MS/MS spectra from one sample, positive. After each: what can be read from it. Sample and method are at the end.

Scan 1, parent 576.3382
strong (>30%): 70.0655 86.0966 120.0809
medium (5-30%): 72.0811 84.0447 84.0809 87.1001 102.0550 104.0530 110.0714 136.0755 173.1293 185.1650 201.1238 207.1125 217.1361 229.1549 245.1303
Composition C29H46N5O7+; not identified further. RT 3.6 min.
Peaks:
- 70.0655: C4H8N+
- 72.0811: C4H10N+
- 84.0447: C4H6NO+
- 84.0809: C5H10N+
- 86.0966: C5H12N+
- 102.0550: C4H8NO2+
- 110.0714: C5H8N3+
- 120.0809: C8H10N+
- 136.0755: C8H10NO+
- 173.1293: C8H17N2O2+
- 185.1650: C10H21N2O+
- 201.1238: C9H17N2O3+
- 207.1125: C11H15N2O2+
- 229.1549: C11H21N2O3+

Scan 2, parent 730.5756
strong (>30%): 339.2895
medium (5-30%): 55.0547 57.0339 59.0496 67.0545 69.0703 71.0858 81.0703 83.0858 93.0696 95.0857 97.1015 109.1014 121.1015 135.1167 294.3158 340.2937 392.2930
Composition C41H81NO7P+; not identified further. RT 8.9 min.
Peaks:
- 55.0547: C4H7+
- 57.0339: C3H5O+
- 59.0496: C3H7O+
- 67.0545: C5H7+
- 69.0703: C5H9+
- 71.0858: C5H11+
- 81.0703: C6H9+
- 83.0858: C6H11+
- 93.0696: C7H9+
- 95.0857: C7H11+
- 97.1015: C7H13+
- 109.1014: C8H13+
- 121.1015: C9H13+
- 135.1167: C10H15+
- 294.3158: C20H40N+
- 339.2895: C21H39O3+
- 392.2930: C20H43NO4P+

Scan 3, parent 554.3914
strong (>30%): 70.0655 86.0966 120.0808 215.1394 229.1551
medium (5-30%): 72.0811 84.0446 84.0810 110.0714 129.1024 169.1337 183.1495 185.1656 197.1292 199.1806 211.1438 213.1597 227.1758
Likely formula C28H51N5O6 ([M+H]+, ion C28H52N5O6+). Likely class: Polypeptides. RT 3.6 min.
Peaks:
- 70.0655: C4H8N+
- 72.0811: C4H10N+
- 84.0446: C4H6NO+
- 84.0810: C5H10N+
- 86.0966: C5H12N+
- 110.0714: C5H8N3+
- 120.0808: C8H10N+
- 169.1337: C9H17N2O+
- 183.1495: C10H19N2O+
- 185.1656: C10H21N2O+
- 197.1292: C10H17N2O2+
- 199.1806: C11H23N2O+
- 211.1438: C11H19N2O2+
- 213.1597: C11H21N2O2+
- 215.1394: C10H19N2O3+
- 227.1758: C12H23N2O2+
- 229.1551: C11H21N2O3+

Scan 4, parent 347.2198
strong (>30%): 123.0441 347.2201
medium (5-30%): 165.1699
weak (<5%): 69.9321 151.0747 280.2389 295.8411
No annotation. RT 7.1 min.

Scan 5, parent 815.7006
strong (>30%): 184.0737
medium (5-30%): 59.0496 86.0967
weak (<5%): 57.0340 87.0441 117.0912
Lipid: SM 42:1;O2 (C47H95N2O6P, [M+H]+). RT 8.9 min.
Peaks:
- 59.0496: C3H7O+
- 86.0967: C5H12N+
- 117.0912: C6H13O2+
- 184.0737: C5H15NO4P+

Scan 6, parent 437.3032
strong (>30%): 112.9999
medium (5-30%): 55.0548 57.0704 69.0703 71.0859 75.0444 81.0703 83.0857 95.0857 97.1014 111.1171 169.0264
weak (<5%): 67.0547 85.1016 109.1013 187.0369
Composition C27H42NaO3+; not identified further. Another ion of the same compound would help confirm this. RT 8.0 min.
Peaks:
- 55.0548: C4H7+
- 57.0704: C4H9+
- 69.0703: C5H9+
- 71.0859: C5H11+
- 75.0444: C3H7O2+
- 81.0703: C6H9+
- 83.0857: C6H11+
- 95.0857: C7H11+
- 97.1014: C7H13+
- 109.1013: C8H13+
- 111.1171: C8H15+
- 169.0264: C9H6NaO2+
- 187.0369: C9H8NaO3+

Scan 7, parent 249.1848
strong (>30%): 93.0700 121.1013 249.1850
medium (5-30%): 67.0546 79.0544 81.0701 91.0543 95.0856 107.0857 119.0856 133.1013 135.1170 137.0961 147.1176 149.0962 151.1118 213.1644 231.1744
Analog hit: FA 18:3;O | [M+H-H2O]+ | delta -28.0313 | -C2H4. Ion formula C16H25O2+. Treat the relationship as a lead only. RT 4.4 min.
Peaks:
- 67.0546: C5H7+
- 79.0544: C6H7+
- 81.0701: C6H9+
- 91.0543: C7H7+
- 93.0700: C7H9+
- 95.0856: C7H11+
- 107.0857: C8H11+
- 119.0856: C9H11+
- 121.1013: C9H13+
- 133.1013: C10H13+
- 135.1170: C10H15+
- 137.0961: C9H13O+
- 147.1176: C11H15+
- 149.0962: C10H13O+
- 213.1644: C16H21+ (loss of 2 H2O)
- 231.1744: C16H23O+ (loss of H2O)
- 249.1850: C16H25O2+ precursor

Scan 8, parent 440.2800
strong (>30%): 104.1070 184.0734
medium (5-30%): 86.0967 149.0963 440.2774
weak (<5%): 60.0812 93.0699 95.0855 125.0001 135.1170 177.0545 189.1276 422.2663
Best formula C27H37NO4 as [M+H]+; not identified further. RT 5.0 min.
Peaks:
- 86.0967: C5H12N+
- 104.1070: C5H14NO+
- 149.0963: C10H13O+
- 184.0734: C9H12O4+•
- 189.1276: C13H17O+
- 440.2774: C27H38NO4+ precursor

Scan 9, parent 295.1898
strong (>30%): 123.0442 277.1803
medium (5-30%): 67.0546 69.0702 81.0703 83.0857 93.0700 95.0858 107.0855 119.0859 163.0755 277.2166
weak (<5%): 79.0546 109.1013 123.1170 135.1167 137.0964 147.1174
Likely formula C17H26O4 ([M+H]+, ion C17H27O4+). RT 5.1 min.
Peaks:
- 67.0546: C5H7+
- 69.0702: C5H9+
- 81.0703: C6H9+
- 83.0857: C6H11+
- 93.0700: C7H9+
- 95.0858: C7H11+
- 107.0855: C8H11+
- 119.0859: C9H11+
- 123.0442: C7H7O2+
- 163.0755: C10H11O2+
- 277.1803: C17H25O3+ (loss of H2O)
Chance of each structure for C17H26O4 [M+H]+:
- O=C(O)CCCCCCCCCCc1cc(O)cc(O)c1 (in silico): 17%
- 11-(3,4-dihydroxyphenyl)undecanoic acid, O=C(O)CCCCCCCCCCc1ccc(O)c(O)c1: 8%
- something else: 75%

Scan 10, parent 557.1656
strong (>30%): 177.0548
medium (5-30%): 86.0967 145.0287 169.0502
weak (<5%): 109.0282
Composition C28H29O12+; not identified further. Likely class: Cinnamic acids and derivatives. RT 4.8 min.
Peaks:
- 109.0282: C6H5O2+
- 145.0287: C9H5O2+
- 169.0502: C8H9O4+
- 177.0548: C10H9O3+

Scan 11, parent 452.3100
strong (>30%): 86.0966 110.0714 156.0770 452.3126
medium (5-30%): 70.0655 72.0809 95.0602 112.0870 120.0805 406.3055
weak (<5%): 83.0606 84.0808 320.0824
Best ion formula, uncertain: C24H42N3O5+. RT 3.9 min.
Peaks:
- 70.0655: C4H8N+
- 72.0809: C4H10N+
- 84.0808: C5H10N+
- 86.0966: C5H12N+
- 95.0602: C5H7N2+
- 110.0714: C5H8N3+
- 112.0870: C5H10N3+
- 120.0805: C8H10N+
- 156.0770: C6H10N3O2+
- 406.3055: C23H40N3O3+ (loss of CH2O2)
- 452.3126: C24H42N3O5+ precursor
Chance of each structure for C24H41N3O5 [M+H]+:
- O=C(O)CCCCCCCCCCCCCCCCC(=O)NC(Cc1cnc[nH]1)C(=O)O (in silico): 21%
- something else: 79%

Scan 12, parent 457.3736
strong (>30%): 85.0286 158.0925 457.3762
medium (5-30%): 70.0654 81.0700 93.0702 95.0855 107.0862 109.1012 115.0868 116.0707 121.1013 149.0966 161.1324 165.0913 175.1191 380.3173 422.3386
Likely formula C24H48N4O4 ([M+H]+, ion C24H49N4O4+). Likely class: Carboxylic acids and derivatives. RT 5.3 min.
Peaks:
- 70.0654: C4H8N+
- 81.0700: C6H9+
- 85.0286: C4H5O2+
- 93.0702: C7H9+
- 95.0855: C7H11+
- 107.0862: C8H11+
- 109.1012: C8H13+
- 115.0868: C5H11N2O+
- 116.0707: C5H10NO2+
- 121.1013: C9H13+
- 149.0966: C10H13O+
- 158.0925: C6H12N3O2+
- 161.1324: C12H17+
- 165.0913: C10H13O2+
- 175.1191: C6H15N4O2+
- 380.3173: C23H42NO3+ (loss of CH7N3O)
- 422.3386: C24H44N3O3+ (loss of H2O + NH3)
- 457.3762: C24H49N4O4+ precursor
Chance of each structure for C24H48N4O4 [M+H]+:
- CCCCCCCCCCCCCCCC(O)CC(=O)NC(CCCNC(=N)N)C(=O)O (in silico): 8%
- CCCCCCC(O)CCCCCCCCCCC(=O)NC(CCCNC(=N)N)C(=O)O (in silico): 7%
- something else: 85%

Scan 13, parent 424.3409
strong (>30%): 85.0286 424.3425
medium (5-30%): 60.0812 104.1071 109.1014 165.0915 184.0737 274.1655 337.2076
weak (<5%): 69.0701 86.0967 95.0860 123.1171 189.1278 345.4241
Level 3: CAR 18:2 | C25H45NO4 | [M+H]+. RT 6.5 min.
Peaks:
- 60.0812: C3H10N+
- 69.0701: C5H9+
- 85.0286: C4H5O2+
- 104.1071: C5H14NO+
- 109.1014: C8H13+
- 165.0915: C10H13O2+
- 184.0737: C9H12O4+•
- 424.3425: C25H46NO4+ precursor

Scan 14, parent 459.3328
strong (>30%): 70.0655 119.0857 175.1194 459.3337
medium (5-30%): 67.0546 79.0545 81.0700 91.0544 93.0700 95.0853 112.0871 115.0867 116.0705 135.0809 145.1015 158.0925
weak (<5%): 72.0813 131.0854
Level 3: C26H42N4O3 | [M+H]+ | FA 20:5 amide of arginine or isomer. RT 5.6 min.
Peaks:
- 67.0546: C5H7+
- 70.0655: C4H8N+
- 72.0813: C4H10N+
- 79.0545: C6H7+
- 81.0700: C6H9+
- 91.0544: C7H7+
- 93.0700: C7H9+
- 95.0853: C7H11+
- 112.0871: C5H10N3+
- 115.0867: C5H11N2O+
- 116.0705: C5H10NO2+
- 119.0857: C9H11+
- 131.0854: C10H11+
- 145.1015: C11H13+
- 158.0925: C6H12N3O2+
- 175.1194: C6H15N4O2+
- 459.3337: C26H43N4O3+ precursor

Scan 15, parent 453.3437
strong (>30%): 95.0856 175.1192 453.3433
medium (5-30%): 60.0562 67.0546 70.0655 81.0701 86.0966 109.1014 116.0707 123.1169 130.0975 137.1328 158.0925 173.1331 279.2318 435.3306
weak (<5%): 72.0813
C24H45N4O4+ fits the precursor and fragments; [M+H]+ of C24H44N4O4. Structure not assigned. RT 4.3 min.
Peaks:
- 67.0546: C5H7+
- 70.0655: C4H8N+
- 72.0813: C4H10N+
- 81.0701: C6H9+
- 86.0966: C5H12N+
- 95.0856: C7H11+
- 109.1014: C8H13+
- 116.0707: C5H10NO2+
- 123.1169: C9H15+
- 130.0975: C5H12N3O+
- 137.1328: C10H17+
- 158.0925: C6H12N3O2+
- 173.1331: C13H17+
- 175.1192: C6H15N4O2+
- 279.2318: C18H31O2+
- 453.3433: C24H45N4O4+ precursor

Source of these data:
Sample origin: Mus musculus
MS platform: Q Exactive
Preparation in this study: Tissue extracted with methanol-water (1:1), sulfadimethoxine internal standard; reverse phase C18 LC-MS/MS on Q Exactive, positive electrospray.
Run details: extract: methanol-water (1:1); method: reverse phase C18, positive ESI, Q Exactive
Data set: ABX 3D Mouse Plates 1-16
